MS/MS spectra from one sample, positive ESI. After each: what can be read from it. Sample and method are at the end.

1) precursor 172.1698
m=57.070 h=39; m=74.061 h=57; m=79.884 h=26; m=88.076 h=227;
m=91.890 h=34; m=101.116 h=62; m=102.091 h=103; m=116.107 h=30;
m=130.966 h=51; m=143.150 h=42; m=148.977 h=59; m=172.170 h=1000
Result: C10H22NO+; most likely C10H21NO as [M+H]+. No structure assigned. Likely class: Fatty Acyls. RT = 265 s.
Fragment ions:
57.070 C4H9+ (C6H13NO lost)
74.061 C3H8NO+ (C7H14 lost)
88.076 C4H10NO+ (C6H12 lost)
102.091 C5H12NO+ (C5H10 lost)
116.107 C6H14NO+ (C4H8 lost)
172.170 precursor
Chance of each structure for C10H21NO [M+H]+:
Decanamide, CCCCCCCCCC(N)=O (43%)
N-pentylpentanamide, CCCCCNC(=O)CCCC (3%)
something else (54%)

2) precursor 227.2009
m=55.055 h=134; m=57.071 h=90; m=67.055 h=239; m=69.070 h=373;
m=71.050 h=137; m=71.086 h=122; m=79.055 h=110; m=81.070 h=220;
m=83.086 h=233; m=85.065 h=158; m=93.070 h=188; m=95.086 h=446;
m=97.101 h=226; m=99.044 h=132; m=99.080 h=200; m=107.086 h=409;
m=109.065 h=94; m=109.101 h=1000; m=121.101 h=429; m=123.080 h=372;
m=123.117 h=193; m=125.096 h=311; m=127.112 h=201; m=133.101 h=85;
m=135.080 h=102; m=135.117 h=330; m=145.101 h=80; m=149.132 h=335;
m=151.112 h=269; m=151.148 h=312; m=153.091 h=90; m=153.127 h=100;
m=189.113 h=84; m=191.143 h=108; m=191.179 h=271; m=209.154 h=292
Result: The ion is C14H27O2+. RT = 286 s.
Fragment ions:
55.055 C4H7+ (C10H20O2 lost)
57.071 C4H9+ (C10H18O2 lost)
67.055 C5H7+ (C9H20O2 lost)
69.070 C5H9+ (C9H18O2 lost)
71.050 C4H7O+ (C10H20O lost)
71.086 C5H11+ (C9H16O2 lost)
79.055 C6H7+ (C8H20O2 lost)
81.070 C6H9+ (C8H18O2 lost)
83.086 C6H11+ (C8H16O2 lost)
85.065 C5H9O+ (C9H18O lost)
93.070 C7H9+ (C7H18O2 lost)
95.086 C7H11+ (C7H16O2 lost)
97.101 C7H13+ (C7H14O2 lost)
99.044 C5H7O2+ (C9H20 lost)
99.080 C6H11O+ (C8H16O lost)
107.086 C8H11+ (C6H16O2 lost)
109.065 C7H9O+ (C7H18O lost)
109.101 C8H13+ (C6H14O2 lost)
121.101 C9H13+ (C5H14O2 lost)
123.080 C8H11O+ (C6H16O lost)
123.117 C9H15+ (C5H12O2 lost)
125.096 C8H13O+ (C6H14O lost)
127.112 C8H15O+ (C6H12O lost)
149.132 C11H17+ (C3H10O2 lost)
151.148 C11H19+ (C3H8O2 lost)
153.127 C10H17O+ (C4H10O lost)
191.179 C14H23+ (2 H2O lost)

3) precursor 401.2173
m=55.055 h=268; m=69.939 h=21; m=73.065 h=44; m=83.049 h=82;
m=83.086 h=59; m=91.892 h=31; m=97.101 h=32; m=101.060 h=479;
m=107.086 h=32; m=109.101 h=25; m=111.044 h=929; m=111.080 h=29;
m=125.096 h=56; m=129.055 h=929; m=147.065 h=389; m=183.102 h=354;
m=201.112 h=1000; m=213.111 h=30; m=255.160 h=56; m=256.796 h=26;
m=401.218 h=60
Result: The ion is C20H33O8+. Likely class: Carboxylic acids and derivatives. RT = 276 s.
Fragment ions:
55.055 C4H7+
73.065 C4H9O+
83.049 C5H7O+
83.086 C6H11+
101.060 C5H9O2+
111.044 C6H7O2+
125.096 C8H13O+
129.055 C6H9O3+
147.065 C6H11O4+
183.102 C10H15O3+
201.112 C10H17O4+
255.160 C14H23O4+ (C6H10O4 lost)
401.218 precursor

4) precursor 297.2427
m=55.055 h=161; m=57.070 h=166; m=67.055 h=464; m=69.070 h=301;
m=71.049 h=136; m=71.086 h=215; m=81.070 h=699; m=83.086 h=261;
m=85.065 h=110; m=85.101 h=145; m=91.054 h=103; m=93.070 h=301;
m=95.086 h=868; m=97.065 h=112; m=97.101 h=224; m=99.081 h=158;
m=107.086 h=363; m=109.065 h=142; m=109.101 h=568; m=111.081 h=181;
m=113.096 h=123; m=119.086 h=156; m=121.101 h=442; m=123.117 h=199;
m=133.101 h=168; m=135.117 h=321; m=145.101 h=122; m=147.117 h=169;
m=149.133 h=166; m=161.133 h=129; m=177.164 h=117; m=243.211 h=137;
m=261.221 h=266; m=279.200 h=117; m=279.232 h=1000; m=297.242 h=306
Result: The ion is C18H33O3+. RT = 283 s.
Fragment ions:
55.055 C4H7+
57.070 C4H9+
67.055 C5H7+
69.070 C5H9+
71.049 C4H7O+
71.086 C5H11+
81.070 C6H9+
83.086 C6H11+
85.065 C5H9O+
85.101 C6H13+
91.054 C7H7+
93.070 C7H9+
95.086 C7H11+
97.065 C6H9O+
97.101 C7H13+
99.081 C6H11O+ (C12H22O2 lost)
107.086 C8H11+ (C10H22O3 lost)
109.065 C7H9O+ (C11H24O2 lost)
109.101 C8H13+ (C10H20O3 lost)
111.081 C7H11O+ (C11H22O2 lost)
113.096 C7H13O+ (C11H20O2 lost)
119.086 C9H11+ (C9H22O3 lost)
121.101 C9H13+ (C9H20O3 lost)
123.117 C9H15+ (C9H18O3 lost)
133.101 C10H13+ (C8H20O3 lost)
135.117 C10H15+ (C8H18O3 lost)
145.101 C11H13+ (C7H20O3 lost)
147.117 C11H15+ (C7H18O3 lost)
149.133 C11H17+ (C7H16O3 lost)
161.133 C12H17+ (C6H16O3 lost)
177.164 C13H21+ (C5H12O3 lost)
243.211 C18H27+ (3 H2O lost)
261.221 C18H29O+ (2 H2O lost)
279.232 C18H31O2+ (H2O lost)
297.242 precursor

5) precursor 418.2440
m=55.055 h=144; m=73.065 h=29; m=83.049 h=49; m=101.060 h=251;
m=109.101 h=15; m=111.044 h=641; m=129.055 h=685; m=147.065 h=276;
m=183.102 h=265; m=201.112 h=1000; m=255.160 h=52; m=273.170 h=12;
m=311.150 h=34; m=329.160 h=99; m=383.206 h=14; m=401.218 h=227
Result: Formula C20H32O8, ion [M+NH4]+. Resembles (AA-BD)2 cylic (O=C1CCCCC(=O)OCCCCOC(=O)CCCCC(=O)OCCCCO1) but not peak for peak; possibly an isomer. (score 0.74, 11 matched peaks). RT = 276 s.
Fragment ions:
55.055 C4H7+
83.049 C5H7O+
101.060 C5H9O2+
111.044 C6H7O2+
129.055 C6H9O3+
147.065 C6H11O4+
183.102 C10H15O3+
201.112 C10H17O4+
255.160 C14H23O4+ (C6H13NO4 lost)
401.218 C20H33O8+ (NH3 lost)

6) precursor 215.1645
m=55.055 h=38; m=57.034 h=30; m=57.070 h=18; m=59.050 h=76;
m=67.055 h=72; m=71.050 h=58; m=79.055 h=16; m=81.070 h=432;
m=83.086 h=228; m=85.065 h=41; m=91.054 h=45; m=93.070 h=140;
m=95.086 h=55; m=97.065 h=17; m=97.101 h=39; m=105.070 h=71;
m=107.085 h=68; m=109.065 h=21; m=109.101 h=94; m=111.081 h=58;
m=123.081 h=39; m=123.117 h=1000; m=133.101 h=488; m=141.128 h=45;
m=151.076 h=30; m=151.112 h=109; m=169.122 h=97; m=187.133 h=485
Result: The ion is C12H23O3+. Likely class: Fatty Acyls. RT = 272 s.
Fragment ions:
59.050 C3H7O+ (C9H16O2 lost)
67.055 C5H7+ (C7H16O3 lost)
71.050 C4H7O+ (C8H16O2 lost)
81.070 C6H9+ (C6H14O3 lost)
83.086 C6H11+ (C6H12O3 lost)
85.065 C5H9O+ (C7H14O2 lost)
91.054 C7H7+ (C5H16O3 lost)
93.070 C7H9+ (C5H14O3 lost)
95.086 C7H11+ (C5H12O3 lost)
105.070 C8H9+ (C4H14O3 lost)
107.085 C8H11+ (C4H12O3 lost)
109.101 C8H13+ (C4H10O3 lost)
111.081 C7H11O+ (C5H12O2 lost)
123.117 C9H15+ (C3H8O3 lost)
133.101 C10H13+ (C2H10O3 lost)
141.128 C9H17O+ (C3H6O2 lost)
151.112 C10H15O+ (C2H8O2 lost)
169.122 C10H17O2+ (C2H6O lost)
187.133 C10H19O3+ (C2H4 lost)

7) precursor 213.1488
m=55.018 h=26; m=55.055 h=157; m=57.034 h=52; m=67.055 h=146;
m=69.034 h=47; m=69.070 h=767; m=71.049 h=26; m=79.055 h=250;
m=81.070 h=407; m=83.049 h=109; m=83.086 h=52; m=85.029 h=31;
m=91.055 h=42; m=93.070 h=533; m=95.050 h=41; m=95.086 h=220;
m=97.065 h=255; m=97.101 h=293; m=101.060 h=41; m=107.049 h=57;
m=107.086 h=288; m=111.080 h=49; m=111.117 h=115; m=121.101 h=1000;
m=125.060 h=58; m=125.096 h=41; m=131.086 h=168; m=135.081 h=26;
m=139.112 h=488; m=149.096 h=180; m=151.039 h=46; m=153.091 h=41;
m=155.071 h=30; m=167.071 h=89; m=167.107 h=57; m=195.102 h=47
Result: The ion is C12H21O3+. RT = 260 s.
Fragment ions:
55.055 C4H7+ (C8H14O3 lost)
57.034 C3H5O+ (C9H16O2 lost)
67.055 C5H7+ (C7H14O3 lost)
69.034 C4H5O+ (C8H16O2 lost)
69.070 C5H9+ (C7H12O3 lost)
79.055 C6H7+ (C6H14O3 lost)
81.070 C6H9+ (C6H12O3 lost)
83.049 C5H7O+ (C7H14O2 lost)
83.086 C6H11+ (C6H10O3 lost)
91.055 C7H7+ (C5H14O3 lost)
93.070 C7H9+ (C5H12O3 lost)
95.050 C6H7O+ (C6H14O2 lost)
95.086 C7H11+ (C5H10O3 lost)
97.065 C6H9O+ (C6H12O2 lost)
97.101 C7H13+ (C5H8O3 lost)
101.060 C5H9O2+ (C7H12O lost)
107.049 C7H7O+ (C5H14O2 lost)
107.086 C8H11+ (C4H10O3 lost)
111.080 C7H11O+ (C5H10O2 lost)
111.117 C8H15+ (C4H6O3 lost)
121.101 C9H13+ (C3H8O3 lost)
125.060 C7H9O2+ (C5H12O lost)
125.096 C8H13O+ (C4H8O2 lost)
131.086 C10H11+ (C2H10O3 lost)
139.112 C9H15O+ (C3H6O2 lost)
149.096 C10H13O+ (C2H8O2 lost)
153.091 C9H13O2+ (C3H8O lost)
167.107 C10H15O2+ (C2H6O lost)

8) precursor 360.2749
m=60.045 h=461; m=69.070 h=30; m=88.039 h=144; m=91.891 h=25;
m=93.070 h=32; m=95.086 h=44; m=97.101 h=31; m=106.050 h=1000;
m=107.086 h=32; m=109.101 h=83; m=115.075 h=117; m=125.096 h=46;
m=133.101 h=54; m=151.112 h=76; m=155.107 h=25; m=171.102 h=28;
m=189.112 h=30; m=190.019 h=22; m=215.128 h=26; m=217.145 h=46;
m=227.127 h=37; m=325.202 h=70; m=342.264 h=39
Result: C19H38NO5+; most likely C19H37NO5 as [M+H]+. No structure assigned. Likely class: Carboxylic acids and derivatives. RT = 294 s.
Fragment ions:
60.045 C2H6NO+
88.039 C3H6NO2+
95.086 C7H11+
106.050 C3H8NO3+
109.101 C8H13+
115.075 C6H11O2+
125.096 C8H13O+
133.101 C10H13+
151.112 C10H15O+
Chance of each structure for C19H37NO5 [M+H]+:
O=C(CCCCCCCCCCCCCCCO)NC(CO)C(=O)O (in silico) (10%)
3-hydroxyhexadecanoyl serine, CCCCCCCCCCCCCC(O)CC(=O)NC(CO)C(=O)O (in silico) (4%)
something else (86%)

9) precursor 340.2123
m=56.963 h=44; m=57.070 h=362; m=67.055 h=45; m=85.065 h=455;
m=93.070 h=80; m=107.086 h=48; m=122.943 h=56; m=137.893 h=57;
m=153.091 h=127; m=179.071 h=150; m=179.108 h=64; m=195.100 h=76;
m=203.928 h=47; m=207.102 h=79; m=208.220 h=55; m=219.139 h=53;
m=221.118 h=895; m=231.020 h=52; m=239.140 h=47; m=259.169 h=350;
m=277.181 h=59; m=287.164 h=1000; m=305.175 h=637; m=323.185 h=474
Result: C18H30NO5+; most likely C18H26O5 as [M+NH4]+. No structure assigned. RT = 285 s.
Fragment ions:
57.070 C4H9+
67.055 C5H7+
85.065 C5H9O+
93.070 C7H9+
107.086 C8H11+
153.091 C9H13O2+ (C9H17NO3 lost)
179.071 C10H11O3+ (C8H19NO2 lost)
207.102 C12H15O3+ (C6H15NO2 lost)
221.118 C13H17O3+ (C5H13NO2 lost)
259.169 C17H23O2+ (CH7NO3 lost)
277.181 C17H25O3+ (CH5NO2 lost)
287.164 C18H23O3+ (2 H2O + NH3 lost)
305.175 C18H25O4+ (H2O + NH3 lost)
323.185 C18H27O5+ (NH3 lost)

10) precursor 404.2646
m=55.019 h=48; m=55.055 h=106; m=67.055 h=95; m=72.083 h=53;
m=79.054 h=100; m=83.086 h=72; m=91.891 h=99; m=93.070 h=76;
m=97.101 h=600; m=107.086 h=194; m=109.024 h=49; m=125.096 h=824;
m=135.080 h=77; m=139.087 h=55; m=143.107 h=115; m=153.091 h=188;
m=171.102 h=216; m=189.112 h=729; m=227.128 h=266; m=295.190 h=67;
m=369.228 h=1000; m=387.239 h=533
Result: The ion is C20H38NO7+. RT = 287 s.
Fragment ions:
55.019 C3H3O+
55.055 C4H7+
67.055 C5H7+
79.054 C6H7+
83.086 C6H11+
93.070 C7H9+
97.101 C7H13+
107.086 C8H11+
125.096 C8H13O+
135.080 C9H11O+
143.107 C8H15O2+
153.091 C9H13O2+
171.102 C9H15O3+
189.112 C9H17O4+
227.128 C12H19O4+ (C8H19NO3 lost)
369.228 C20H33O6+ (H2O + NH3 lost)
387.239 C20H35O7+ (NH3 lost)

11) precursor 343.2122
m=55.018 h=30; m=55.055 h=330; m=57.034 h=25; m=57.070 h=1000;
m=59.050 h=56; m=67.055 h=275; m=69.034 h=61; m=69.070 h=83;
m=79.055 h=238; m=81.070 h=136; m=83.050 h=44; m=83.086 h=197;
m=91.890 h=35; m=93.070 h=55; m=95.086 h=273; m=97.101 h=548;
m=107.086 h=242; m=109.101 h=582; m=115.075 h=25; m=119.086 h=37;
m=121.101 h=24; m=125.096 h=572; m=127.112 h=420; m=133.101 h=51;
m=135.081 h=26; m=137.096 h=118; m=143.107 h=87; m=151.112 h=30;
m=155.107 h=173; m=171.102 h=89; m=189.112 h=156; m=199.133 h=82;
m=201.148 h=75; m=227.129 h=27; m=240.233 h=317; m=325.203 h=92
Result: Best ion formula, uncertain: C18H31O6+. RT = 293 s.
Fragment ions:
55.055 C4H7+
57.070 C4H9+
59.050 C3H7O+
67.055 C5H7+
69.034 C4H5O+
69.070 C5H9+
79.055 C6H7+
81.070 C6H9+
83.050 C5H7O+
83.086 C6H11+
93.070 C7H9+
95.086 C7H11+
97.101 C7H13+
107.086 C8H11+
109.101 C8H13+
125.096 C8H13O+
127.112 C8H15O+
133.101 C10H13+
137.096 C9H13O+
143.107 C8H15O2+
155.107 C9H15O2+ (C9H16O4 lost)
171.102 C9H15O3+ (C9H16O3 lost)
189.112 C9H17O4+ (C9H14O2 lost)
199.133 C11H19O3+ (C7H12O3 lost)
201.148 C11H21O3+ (C7H10O3 lost)

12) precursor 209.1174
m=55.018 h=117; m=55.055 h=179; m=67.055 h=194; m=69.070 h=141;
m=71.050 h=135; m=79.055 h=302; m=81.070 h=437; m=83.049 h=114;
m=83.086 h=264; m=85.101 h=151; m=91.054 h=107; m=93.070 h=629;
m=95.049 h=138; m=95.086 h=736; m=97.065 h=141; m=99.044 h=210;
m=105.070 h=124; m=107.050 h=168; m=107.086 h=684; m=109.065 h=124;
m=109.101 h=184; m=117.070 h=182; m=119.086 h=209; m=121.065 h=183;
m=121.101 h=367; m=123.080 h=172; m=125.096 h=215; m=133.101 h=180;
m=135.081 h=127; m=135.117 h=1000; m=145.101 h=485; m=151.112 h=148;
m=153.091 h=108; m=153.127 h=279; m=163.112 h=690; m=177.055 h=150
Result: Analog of Dihydroactinidiolide (CC1(C)CCCC2(C)OC(=O)C=C12); mass difference +27.9949, +CO. Likely C12H16O3, observed as [M+H]+. The link is tentative. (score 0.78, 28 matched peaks). RT = 273 s.
Fragment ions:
55.018 C3H3O+ (C9H14O2 lost)
55.055 C4H7+ (C8H10O3 lost)
67.055 C5H7+ (C7H10O3 lost)
69.070 C5H9+ (C7H8O3 lost)
71.050 C4H7O+ (C8H10O2 lost)
79.055 C6H7+ (C6H10O3 lost)
81.070 C6H9+ (C6H8O3 lost)
83.049 C5H7O+ (C7H10O2 lost)
91.054 C7H7+ (C5H10O3 lost)
93.070 C7H9+ (C5H8O3 lost)
95.049 C6H7O+ (C6H10O2 lost)
95.086 C7H11+ (C5H6O3 lost)
97.065 C6H9O+ (C6H8O2 lost)
105.070 C8H9+ (C4H8O3 lost)
107.050 C7H7O+ (C5H10O2 lost)
107.086 C8H11+ (C4H6O3 lost)
109.065 C7H9O+ (C5H8O2 lost)
109.101 C8H13+ (C4H4O3 lost)
117.070 C9H9+ (C3H8O3 lost)
119.086 C9H11+ (C3H6O3 lost)
121.065 C8H9O+ (C4H8O2 lost)
121.101 C9H13+ (C3H4O3 lost)
123.080 C8H11O+ (C4H6O2 lost)
135.081 C9H11O+ (C3H6O2 lost)
135.117 C10H15+ (C2H2O3 lost)
145.101 C11H13+ (CH2O2 + H2O lost)
153.127 C10H17O+ (C2O2 lost)
163.112 C11H15O+ (CH2O2 lost)

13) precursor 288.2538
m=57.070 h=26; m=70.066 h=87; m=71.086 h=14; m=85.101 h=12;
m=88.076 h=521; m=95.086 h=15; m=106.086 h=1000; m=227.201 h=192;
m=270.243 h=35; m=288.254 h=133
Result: Putatively Lauryl diethanolamide (C16H33NO3, [M+H]+): CCCCCCCCCCCC(=O)N(CCO)CCO Branching and double-bond position are not determined by this spectrum. (Fatty Acyls). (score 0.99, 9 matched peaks). RT = 282 s.
Fragment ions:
57.070 C4H9+
70.066 C4H8N+
71.086 C5H11+
85.101 C6H13+
88.076 C4H10NO+
95.086 C7H11+ (C9H23NO3 lost)
106.086 C4H12NO2+ (C12H22O lost)
227.201 C14H27O2+ (C2H7NO lost)
270.243 C16H32NO2+ (H2O lost)
288.254 precursor

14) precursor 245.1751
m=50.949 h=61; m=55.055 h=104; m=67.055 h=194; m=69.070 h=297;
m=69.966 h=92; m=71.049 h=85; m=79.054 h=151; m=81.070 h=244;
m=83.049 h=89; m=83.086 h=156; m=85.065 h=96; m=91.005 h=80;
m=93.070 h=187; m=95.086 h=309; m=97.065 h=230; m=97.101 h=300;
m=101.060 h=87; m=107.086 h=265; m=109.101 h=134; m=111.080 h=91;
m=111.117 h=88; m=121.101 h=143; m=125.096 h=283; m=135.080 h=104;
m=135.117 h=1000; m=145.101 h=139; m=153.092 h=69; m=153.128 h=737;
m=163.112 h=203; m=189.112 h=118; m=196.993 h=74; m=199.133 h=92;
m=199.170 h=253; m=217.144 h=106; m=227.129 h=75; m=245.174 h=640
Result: C13H25O4+; most likely C13H24O4 as [M+H]+. No structure assigned. RT = 278 s.
Fragment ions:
55.055 C4H7+ (C9H18O4 lost)
67.055 C5H7+ (C8H18O4 lost)
69.070 C5H9+ (C8H16O4 lost)
71.049 C4H7O+ (C9H18O3 lost)
79.054 C6H7+ (C7H18O4 lost)
81.070 C6H9+ (C7H16O4 lost)
83.049 C5H7O+ (C8H18O3 lost)
83.086 C6H11+ (C7H14O4 lost)
85.065 C5H9O+ (C8H16O3 lost)
93.070 C7H9+ (C6H16O4 lost)
95.086 C7H11+ (C6H14O4 lost)
97.065 C6H9O+ (C7H16O3 lost)
97.101 C7H13+ (C6H12O4 lost)
101.060 C5H9O2+ (C8H16O2 lost)
107.086 C8H11+ (C5H14O4 lost)
109.101 C8H13+ (C5H12O4 lost)
111.080 C7H11O+ (C6H14O3 lost)
111.117 C8H15+ (C5H10O4 lost)
121.101 C9H13+ (C4H12O4 lost)
125.096 C8H13O+ (C5H12O3 lost)
135.117 C10H15+ (C3H10O4 lost)
145.101 C11H13+ (C2H12O4 lost)
153.128 C10H17O+ (C3H8O3 lost)
163.112 C11H15O+ (C2H10O3 lost)
189.112 C9H17O4+ (C4H8 lost)
199.133 C11H19O3+ (C2H6O lost)
199.170 C12H23O2+ (CH2O2 lost)
217.144 C11H21O4+ (C2H4 lost)
245.174 precursor

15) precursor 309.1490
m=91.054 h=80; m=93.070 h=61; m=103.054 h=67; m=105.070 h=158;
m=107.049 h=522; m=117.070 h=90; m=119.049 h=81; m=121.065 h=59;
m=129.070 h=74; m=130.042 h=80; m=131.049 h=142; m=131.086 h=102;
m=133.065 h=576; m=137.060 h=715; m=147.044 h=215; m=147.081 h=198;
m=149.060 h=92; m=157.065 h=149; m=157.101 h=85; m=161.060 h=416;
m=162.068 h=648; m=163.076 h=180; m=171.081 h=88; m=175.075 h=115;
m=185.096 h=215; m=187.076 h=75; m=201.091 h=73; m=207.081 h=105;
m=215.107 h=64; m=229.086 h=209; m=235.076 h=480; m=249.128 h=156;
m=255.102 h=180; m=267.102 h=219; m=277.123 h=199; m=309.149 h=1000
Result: The ion is C20H21O3+. RT = 264 s.
Fragment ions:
91.054 C7H7+
93.070 C7H9+
103.054 C8H7+
105.070 C8H9+
107.049 C7H7O+
117.070 C9H9+ (C11H12O3 lost)
119.049 C8H7O+ (C12H14O2 lost)
121.065 C8H9O+ (C12H12O2 lost)
129.070 C10H9+ (C10H12O3 lost)
130.042 C9H6O+•
131.049 C9H7O+ (C11H14O2 lost)
131.086 C10H11+ (C10H10O3 lost)
133.065 C9H9O+ (C11H12O2 lost)
137.060 C8H9O2+ (C12H12O lost)
147.044 C9H7O2+ (C11H14O lost)
147.081 C10H11O+ (C10H10O2 lost)
149.060 C9H9O2+ (C11H12O lost)
157.065 C11H9O+ (C9H12O2 lost)
157.101 C12H13+ (C8H8O3 lost)
161.060 C10H9O2+ (C10H12O lost)
162.068 C10H10O2+•
163.076 C10H11O2+ (C10H10O lost)
171.081 C12H11O+ (C8H10O2 lost)
175.075 C11H11O2+ (C9H10O lost)
185.096 C13H13O+ (C7H8O2 lost)
187.076 C12H11O2+ (C8H10O lost)
201.091 C13H13O2+ (C7H8O lost)
207.081 C15H11O+ (C5H10O2 lost)
215.107 C14H15O2+ (C6H6O lost)
229.086 C14H13O3+ (C6H8 lost)
235.076 C16H11O2+ (C4H10O lost)
249.128 C18H17O+ (C2H4O2 lost)
255.102 C16H15O3+ (C4H6 lost)
267.102 C17H15O3+ (C3H6 lost)
277.123 C19H17O2+ (CH4O lost)
309.149 precursor

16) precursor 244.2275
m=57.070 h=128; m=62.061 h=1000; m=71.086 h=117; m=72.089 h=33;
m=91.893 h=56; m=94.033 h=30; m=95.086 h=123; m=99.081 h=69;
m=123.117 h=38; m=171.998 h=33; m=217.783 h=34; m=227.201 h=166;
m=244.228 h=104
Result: [M+H]+ of N-lauroylethanolamine (C14H29NO2); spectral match. CCCCCCCCCCCC(=O)NCCO Shorthand NAE 12:0. Chain isomers are possible. Belongs to Organic nitrogen compounds > Organonitrogen compounds. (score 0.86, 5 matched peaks). RT = 290 s.
Fragment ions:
57.070 C4H9+ (C10H21NO2 lost)
62.061 C2H8NO+ (C12H22O lost)
71.086 C5H11+ (C9H19NO2 lost)
95.086 C7H11+ (C7H19NO2 lost)
227.201 C14H27O2+ (NH3 lost)
244.228 precursor

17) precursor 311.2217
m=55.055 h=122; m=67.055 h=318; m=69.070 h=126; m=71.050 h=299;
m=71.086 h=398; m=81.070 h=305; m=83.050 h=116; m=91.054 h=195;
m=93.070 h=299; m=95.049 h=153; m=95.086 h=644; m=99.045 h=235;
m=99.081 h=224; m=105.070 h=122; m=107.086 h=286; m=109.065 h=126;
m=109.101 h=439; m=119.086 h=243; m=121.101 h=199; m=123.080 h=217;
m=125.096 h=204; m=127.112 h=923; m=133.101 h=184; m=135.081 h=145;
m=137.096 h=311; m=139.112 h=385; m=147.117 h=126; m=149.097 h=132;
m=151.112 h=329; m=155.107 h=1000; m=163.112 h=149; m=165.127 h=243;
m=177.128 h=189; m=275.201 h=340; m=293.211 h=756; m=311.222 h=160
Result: The ion is C18H31O4+. RT = 269 s.
Fragment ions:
55.055 C4H7+
67.055 C5H7+
69.070 C5H9+
71.050 C4H7O+
71.086 C5H11+
81.070 C6H9+
83.050 C5H7O+
91.054 C7H7+
93.070 C7H9+
95.049 C6H7O+
95.086 C7H11+
99.045 C5H7O2+
99.081 C6H11O+
105.070 C8H9+
107.086 C8H11+
109.065 C7H9O+
109.101 C8H13+
119.086 C9H11+ (C9H20O4 lost)
121.101 C9H13+ (C9H18O4 lost)
123.080 C8H11O+ (C10H20O3 lost)
125.096 C8H13O+ (C10H18O3 lost)
127.112 C8H15O+ (C10H16O3 lost)
133.101 C10H13+ (C8H18O4 lost)
135.081 C9H11O+ (C9H20O3 lost)
137.096 C9H13O+ (C9H18O3 lost)
139.112 C9H15O+ (C9H16O3 lost)
147.117 C11H15+ (C7H16O4 lost)
149.097 C10H13O+ (C8H18O3 lost)
151.112 C10H15O+ (C8H16O3 lost)
155.107 C9H15O2+ (C9H16O2 lost)
163.112 C11H15O+ (C7H16O3 lost)
165.127 C11H17O+ (C7H14O3 lost)
177.128 C12H17O+ (C6H14O3 lost)
275.201 C18H27O2+ (2 H2O lost)
293.211 C18H29O3+ (H2O lost)
311.222 precursor

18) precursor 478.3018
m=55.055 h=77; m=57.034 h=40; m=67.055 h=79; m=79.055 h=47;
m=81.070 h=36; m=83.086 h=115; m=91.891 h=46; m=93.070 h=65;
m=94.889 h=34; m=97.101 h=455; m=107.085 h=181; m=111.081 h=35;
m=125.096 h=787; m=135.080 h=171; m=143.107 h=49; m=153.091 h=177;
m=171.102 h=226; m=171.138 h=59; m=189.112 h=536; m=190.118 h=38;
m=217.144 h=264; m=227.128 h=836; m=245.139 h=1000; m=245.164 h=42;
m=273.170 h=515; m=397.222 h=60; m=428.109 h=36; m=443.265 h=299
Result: C23H44NO9+; most likely C23H40O9 as [M+NH4]+. No structure assigned. Likely class: Glycerolipids. RT = 281 s.
Fragment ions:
55.055 C4H7+
67.055 C5H7+
79.055 C6H7+
83.086 C6H11+
93.070 C7H9+
97.101 C7H13+
107.085 C8H11+
125.096 C8H13O+
135.080 C9H11O+
143.107 C8H15O2+
153.091 C9H13O2+
171.102 C9H15O3+
171.138 C10H19O2+
189.112 C9H17O4+
217.144 C11H21O4+
227.128 C12H19O4+
245.139 C12H21O5+
273.170 C14H25O5+
397.222 C21H33O7+ (C2H11NO2 lost)
443.265 C23H39O8+ (H2O + NH3 lost)
Chance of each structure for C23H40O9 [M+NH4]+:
CCOC(=O)CCCCCCCC(=O)OCC(O)COC(=O)CCCCCCCC(=O)O (in silico) (8%)
CCOC(=O)CCCCCCCC(=O)OCC(CO)OC(=O)CCCCCCCC(=O)O (in silico) (6%)
CCOC(=O)CCCCCCCC(=O)OC(CO)COC(=O)CCCCCCCC(=O)O (in silico) (3%)
something else (83%)

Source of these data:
Sample origin: Homo sapiens
Instrument: Q Exactive
Sample metadata: material: skin swab
Dataset: Pharm vs Control Skin study
